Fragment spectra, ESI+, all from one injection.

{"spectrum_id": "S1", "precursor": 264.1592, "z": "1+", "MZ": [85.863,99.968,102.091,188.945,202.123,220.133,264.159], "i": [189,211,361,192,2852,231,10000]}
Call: Ion formula C15H22NO3+; adduct and structure open. Observed at 2.7 min.
Peak formulas, by exact mass: m/z 264.159 C15H22NO3+ precursor; m/z 220.133 C13H18NO2+ loss of C2H4O; m/z 202.123 C13H16NO+ loss of C2H6O2; m/z 102.091 C5H12NO+

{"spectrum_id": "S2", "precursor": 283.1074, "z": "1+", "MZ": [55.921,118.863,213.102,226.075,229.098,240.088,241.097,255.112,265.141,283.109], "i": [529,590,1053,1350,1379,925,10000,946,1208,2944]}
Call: Ion formula probably C16H15N2O3+. This ion alone may not settle the call. Observed at 3.6 min.
Peak formulas, by exact mass: m/z 283.109 C16H15N2O3+ precursor; m/z 255.112 C15H15N2O2+ loss of CO; m/z 241.097 C14H13N2O2+ loss of C2H2O; m/z 229.098 C13H13N2O2+ loss of C3H2O; m/z 226.075 C13H10N2O2+•; m/z 213.102 C13H13N2O+ loss of C3H2O2

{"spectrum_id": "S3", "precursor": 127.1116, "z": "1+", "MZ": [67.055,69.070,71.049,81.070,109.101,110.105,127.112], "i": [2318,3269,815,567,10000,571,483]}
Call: Ion formula C8H15O+; adduct and structure open. Observed at 3.9 min.
Peak formulas, by exact mass: m/z 127.112 C8H15O+ precursor; m/z 109.101 C8H13+ loss of H2O; m/z 81.070 C6H9+ loss of C2H6O; m/z 71.049 C4H7O+ loss of C4H8; m/z 69.070 C5H9+ loss of C3H6O; m/z 67.055 C5H7+ loss of C3H8O
Ranked candidates for C8H14O [M+H]+: 0.32 sulcatone, CC(=O)CCC=C(C)C; 0.05 5-Octen-2-one, CCC=CCCC(C)=O; 0.05 5-Methyl-5-hepten-2-one, CC=C(C)CCC(C)=O; 0.58 none of these

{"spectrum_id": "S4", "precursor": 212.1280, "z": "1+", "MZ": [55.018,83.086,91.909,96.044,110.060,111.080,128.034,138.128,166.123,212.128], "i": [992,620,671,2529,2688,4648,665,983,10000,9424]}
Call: Ion formula C11H18NO3+; adduct and structure open. Observed at 4.0 min.
Peak formulas, by exact mass: m/z 212.128 C11H18NO3+ precursor; m/z 166.123 C10H16NO+ loss of CH2O2; m/z 138.128 C9H16N+ loss of C2H2O3; m/z 128.034 C5H6NO3+ loss of C6H12; m/z 111.080 C7H11O+; m/z 110.060 C6H8NO+; m/z 96.044 C5H6NO+; m/z 83.086 C6H11+; m/z 55.018 C3H3O+

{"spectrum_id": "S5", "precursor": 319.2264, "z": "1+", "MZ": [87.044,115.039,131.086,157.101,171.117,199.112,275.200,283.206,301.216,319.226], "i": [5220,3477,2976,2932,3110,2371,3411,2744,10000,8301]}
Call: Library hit: PGB1; C20H32O4; [M+H-H2O]+; CCCCCC(O)C=CC1=C(CCCCCCC(=O)O)C(=O)CC1. Class: Lipids and lipid-like molecules > Fatty Acyls. Observed at 4.4 min.
Peak formulas, by exact mass: m/z 319.226 C20H31O3+ precursor; m/z 301.216 C20H29O2+ loss of H2O; m/z 283.206 C20H27O+ loss of 2 H2O; m/z 275.200 C18H27O2+ loss of C2H4O; m/z 171.117 C13H15+; m/z 157.101 C12H13+; m/z 131.086 C10H11+; m/z 115.039 C5H7O3+; m/z 87.044 C4H7O2+ (piece *CCCC(=O)O)

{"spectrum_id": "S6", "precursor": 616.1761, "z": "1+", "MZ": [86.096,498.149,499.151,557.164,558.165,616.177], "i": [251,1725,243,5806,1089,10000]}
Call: No confident match or formula. Observed at 5.4 min.

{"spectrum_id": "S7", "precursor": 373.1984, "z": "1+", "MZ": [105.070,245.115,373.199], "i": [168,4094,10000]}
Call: Ion formula C20H30NaO5+; adduct and structure open. Observed at 5.5 min.
Peak formulas, by exact mass: m/z 373.199 C20H30NaO5+ precursor; m/z 245.115 C13H18NaO3+; m/z 105.070 C8H9+
Ranked candidates for C20H30O5 [M+Na]+: 0.30 O=C1OC(CO)(COC(=O)C2CCCCC2)CC1=CC1CCCCC1; 0.70 none of these

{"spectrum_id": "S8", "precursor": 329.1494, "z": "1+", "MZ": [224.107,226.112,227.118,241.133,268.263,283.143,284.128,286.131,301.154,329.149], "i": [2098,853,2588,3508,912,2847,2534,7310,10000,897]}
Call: Ion C18H21N2O4+, likely [M+H]+ of C18H20N2O4; structure open. Observed at 5.7 min.
Peak formulas, by exact mass: m/z 329.149 C18H21N2O4+ precursor; m/z 301.154 C17H21N2O3+ loss of CO; m/z 286.131 C16H18N2O3+•; m/z 284.128 C17H18NO3+ loss of CH3NO; m/z 283.143 C17H19N2O2+ loss of CH2O2; m/z 241.133 C15H17N2O+ loss of C3H4O3; m/z 227.118 C14H15N2O+; m/z 224.107 C15H14NO+
Ranked candidates for C18H20N2O4 [M+H]+: 0.07 C=CC1=C(C)C(=Cc2[nH]c(C=O)c(CCC(=O)OC)c2C)NC1=O; 0.06 C=CC1=C(C)C(=O)NC1=Cc1[nH]c(C=O)c(CCC(=O)OC)c1C; 0.04 CCC1=C(C)C(=O)n2c1cc1c(C)c(CCC(=O)O)c(C)n1c2=O; 0.03 CCC1=C(C)C(=O)n2c1cc1c(C)c(CC(=O)OC)c(C)n1c2=O; 0.03 CCC1=C2CCc3c([nH]c(C=O)c3CCC(=O)OC)C=C2NC1=O; 0.77 none of these

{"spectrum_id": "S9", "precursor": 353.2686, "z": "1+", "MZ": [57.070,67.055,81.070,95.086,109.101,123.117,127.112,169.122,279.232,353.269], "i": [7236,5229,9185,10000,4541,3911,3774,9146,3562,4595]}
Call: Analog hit: MG 16:1 | [M+H-H2O]+ | delta +42.0106 | +C2H2O. 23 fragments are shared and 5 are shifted. Ion formula C21H37O4+. The link is tentative. Observed at 6.6 min.
Peak formulas, by exact mass: m/z 353.269 C21H37O4+ precursor; m/z 279.232 C18H31O2+ loss of C3H6O2; m/z 169.122 C10H17O2+; m/z 127.112 C8H15O+; m/z 123.117 C9H15+; m/z 109.101 C8H13+; m/z 95.086 C7H11+; m/z 81.070 C6H9+; m/z 67.055 C5H7+; m/z 57.070 C4H9+

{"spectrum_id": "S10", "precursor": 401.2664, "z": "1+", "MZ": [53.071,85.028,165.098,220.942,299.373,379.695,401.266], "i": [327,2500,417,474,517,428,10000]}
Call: Ion formula C23H38NaO4+; adduct and structure open. This ion alone may not settle the call. Observed at 7.2 min.
Peak formulas, by exact mass: m/z 401.266 C23H38NaO4+ precursor; m/z 85.028 C4H5O2+

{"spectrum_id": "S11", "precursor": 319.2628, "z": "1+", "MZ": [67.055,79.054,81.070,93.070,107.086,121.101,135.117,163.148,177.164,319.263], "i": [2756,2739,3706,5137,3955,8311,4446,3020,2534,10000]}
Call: Ion formula C21H35O2+; adduct and structure open. Observed at 7.6 min.
Peak formulas, by exact mass: m/z 319.263 C21H35O2+ precursor; m/z 177.164 C13H21+; m/z 163.148 C12H19+; m/z 135.117 C10H15+; m/z 121.101 C9H13+; m/z 107.086 C8H11+; m/z 93.070 C7H9+; m/z 81.070 C6H9+; m/z 79.054 C6H7+; m/z 67.055 C5H7+

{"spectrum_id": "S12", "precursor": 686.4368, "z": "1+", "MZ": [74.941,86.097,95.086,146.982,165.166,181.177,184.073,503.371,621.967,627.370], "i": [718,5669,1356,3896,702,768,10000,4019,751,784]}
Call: Ion formula C34H66NNaO9P+; adduct and structure open. Class: Glycerophospholipids. Observed at 7.7 min.
Peak formulas, by exact mass: m/z 146.982 C2H5NaO4P+; m/z 95.086 C7H11+; m/z 86.097 C5H12N+

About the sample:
Organism or sample type: Mus musculus
Instrument: Q Exactive
Preparation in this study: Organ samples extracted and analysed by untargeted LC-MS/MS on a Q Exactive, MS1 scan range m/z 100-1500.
Material: lung
Sex: female
Title: ABX 3D Mouse Plates 22-28
